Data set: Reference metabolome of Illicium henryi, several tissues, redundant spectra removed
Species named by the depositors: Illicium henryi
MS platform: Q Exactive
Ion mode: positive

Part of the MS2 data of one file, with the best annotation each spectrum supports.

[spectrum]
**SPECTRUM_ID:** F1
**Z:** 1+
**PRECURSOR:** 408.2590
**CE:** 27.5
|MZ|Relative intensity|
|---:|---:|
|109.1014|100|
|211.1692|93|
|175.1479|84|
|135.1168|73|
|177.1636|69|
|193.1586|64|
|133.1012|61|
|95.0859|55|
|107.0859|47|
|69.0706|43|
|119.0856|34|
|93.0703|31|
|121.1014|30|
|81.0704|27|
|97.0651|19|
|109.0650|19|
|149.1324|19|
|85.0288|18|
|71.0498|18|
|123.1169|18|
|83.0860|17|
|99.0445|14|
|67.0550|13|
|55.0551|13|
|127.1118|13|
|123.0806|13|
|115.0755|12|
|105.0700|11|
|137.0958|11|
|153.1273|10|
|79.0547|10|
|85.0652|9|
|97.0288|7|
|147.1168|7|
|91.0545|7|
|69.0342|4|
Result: Ion C19H38NO8+, likely [M+NH4]+ of C19H34O8; structure open.

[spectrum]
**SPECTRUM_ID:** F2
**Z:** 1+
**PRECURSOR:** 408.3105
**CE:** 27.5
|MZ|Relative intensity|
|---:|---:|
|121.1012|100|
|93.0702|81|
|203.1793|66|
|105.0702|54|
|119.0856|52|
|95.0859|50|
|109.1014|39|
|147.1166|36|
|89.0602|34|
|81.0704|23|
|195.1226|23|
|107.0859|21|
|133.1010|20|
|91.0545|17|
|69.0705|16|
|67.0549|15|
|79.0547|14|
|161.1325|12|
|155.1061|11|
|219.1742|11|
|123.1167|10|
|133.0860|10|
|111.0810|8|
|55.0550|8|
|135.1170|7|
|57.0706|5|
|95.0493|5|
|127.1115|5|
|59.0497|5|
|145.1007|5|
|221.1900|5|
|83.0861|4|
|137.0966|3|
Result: The ion is C24H42NO4+. Class: Prenol lipids.

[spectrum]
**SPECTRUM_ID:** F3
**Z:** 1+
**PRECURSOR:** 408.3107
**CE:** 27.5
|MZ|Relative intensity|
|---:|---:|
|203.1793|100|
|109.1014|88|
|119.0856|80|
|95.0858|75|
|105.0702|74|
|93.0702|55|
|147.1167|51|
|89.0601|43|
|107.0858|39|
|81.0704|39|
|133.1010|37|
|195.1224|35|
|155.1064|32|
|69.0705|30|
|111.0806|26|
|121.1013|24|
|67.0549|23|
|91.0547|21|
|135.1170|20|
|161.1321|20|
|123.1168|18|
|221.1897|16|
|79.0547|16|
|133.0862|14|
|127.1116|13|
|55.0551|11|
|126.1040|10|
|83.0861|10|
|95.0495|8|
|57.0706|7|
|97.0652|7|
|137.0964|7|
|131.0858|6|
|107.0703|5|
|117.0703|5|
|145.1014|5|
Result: Ion C24H42NO4+, likely [M+NH4]+ of C24H38O4; structure open. Class: Prenol lipids.

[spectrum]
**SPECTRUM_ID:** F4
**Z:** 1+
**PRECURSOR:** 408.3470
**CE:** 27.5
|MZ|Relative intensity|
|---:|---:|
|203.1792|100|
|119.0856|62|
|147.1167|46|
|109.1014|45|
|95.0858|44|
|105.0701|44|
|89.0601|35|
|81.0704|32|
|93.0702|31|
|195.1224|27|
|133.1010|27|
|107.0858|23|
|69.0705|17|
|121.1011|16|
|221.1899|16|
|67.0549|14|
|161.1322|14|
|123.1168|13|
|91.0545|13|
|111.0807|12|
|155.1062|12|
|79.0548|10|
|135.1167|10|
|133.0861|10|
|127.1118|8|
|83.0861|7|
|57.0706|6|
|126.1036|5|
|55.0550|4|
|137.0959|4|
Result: Ion C25H46NO3+, likely [M+NH4]+ of C25H42O3; structure open. Class: Prenol lipids.

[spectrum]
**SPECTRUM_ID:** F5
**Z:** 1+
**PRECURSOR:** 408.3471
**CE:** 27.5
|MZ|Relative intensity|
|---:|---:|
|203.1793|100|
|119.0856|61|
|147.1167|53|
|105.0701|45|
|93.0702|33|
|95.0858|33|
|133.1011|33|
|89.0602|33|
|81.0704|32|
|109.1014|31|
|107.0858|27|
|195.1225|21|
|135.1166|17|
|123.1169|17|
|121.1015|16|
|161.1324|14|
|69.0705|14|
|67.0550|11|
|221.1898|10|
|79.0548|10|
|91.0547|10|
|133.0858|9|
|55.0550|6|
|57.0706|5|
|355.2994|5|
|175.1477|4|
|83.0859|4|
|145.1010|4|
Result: Ion C25H46NO3+, likely [M+NH4]+ of C25H42O3; structure open. Class: Prenol lipids.

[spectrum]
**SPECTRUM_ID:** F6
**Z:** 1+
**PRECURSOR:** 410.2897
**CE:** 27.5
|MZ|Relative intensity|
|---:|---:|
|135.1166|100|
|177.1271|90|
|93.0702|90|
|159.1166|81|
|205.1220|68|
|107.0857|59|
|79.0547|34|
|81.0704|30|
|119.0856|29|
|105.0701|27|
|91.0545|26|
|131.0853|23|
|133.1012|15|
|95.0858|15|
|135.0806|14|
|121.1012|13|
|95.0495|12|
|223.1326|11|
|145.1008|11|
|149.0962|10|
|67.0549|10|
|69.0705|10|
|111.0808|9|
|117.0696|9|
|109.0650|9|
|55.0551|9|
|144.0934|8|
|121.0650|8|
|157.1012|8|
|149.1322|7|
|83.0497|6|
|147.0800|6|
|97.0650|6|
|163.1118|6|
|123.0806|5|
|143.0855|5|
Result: Ion C23H40NO5+, likely [M+NH4]+ of C23H36O5; structure open.

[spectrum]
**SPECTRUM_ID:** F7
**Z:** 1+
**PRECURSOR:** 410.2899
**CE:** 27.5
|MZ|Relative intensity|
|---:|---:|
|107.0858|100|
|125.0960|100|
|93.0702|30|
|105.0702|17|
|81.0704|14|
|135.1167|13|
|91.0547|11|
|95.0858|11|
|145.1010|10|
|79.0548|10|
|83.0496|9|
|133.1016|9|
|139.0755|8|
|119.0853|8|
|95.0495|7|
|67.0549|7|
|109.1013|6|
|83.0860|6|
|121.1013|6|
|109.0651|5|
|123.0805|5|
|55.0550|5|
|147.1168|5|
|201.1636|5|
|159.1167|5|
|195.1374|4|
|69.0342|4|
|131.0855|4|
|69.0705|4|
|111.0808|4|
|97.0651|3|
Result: The ion is C23H40NO5+.

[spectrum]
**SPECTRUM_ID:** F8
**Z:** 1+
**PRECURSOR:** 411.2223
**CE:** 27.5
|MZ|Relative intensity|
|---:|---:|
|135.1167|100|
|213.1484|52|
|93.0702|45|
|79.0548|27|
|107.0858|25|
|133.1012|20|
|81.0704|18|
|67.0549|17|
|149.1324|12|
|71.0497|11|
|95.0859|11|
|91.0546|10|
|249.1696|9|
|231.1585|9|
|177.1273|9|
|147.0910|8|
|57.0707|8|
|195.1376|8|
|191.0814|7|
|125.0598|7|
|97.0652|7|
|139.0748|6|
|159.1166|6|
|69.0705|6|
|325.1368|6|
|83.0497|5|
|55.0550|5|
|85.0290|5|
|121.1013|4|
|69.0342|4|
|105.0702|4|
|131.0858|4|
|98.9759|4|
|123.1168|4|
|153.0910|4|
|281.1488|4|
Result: Ion C18H35O10+, likely [M+H]+ of C18H34O10; structure open. Class: Fatty Acyls.
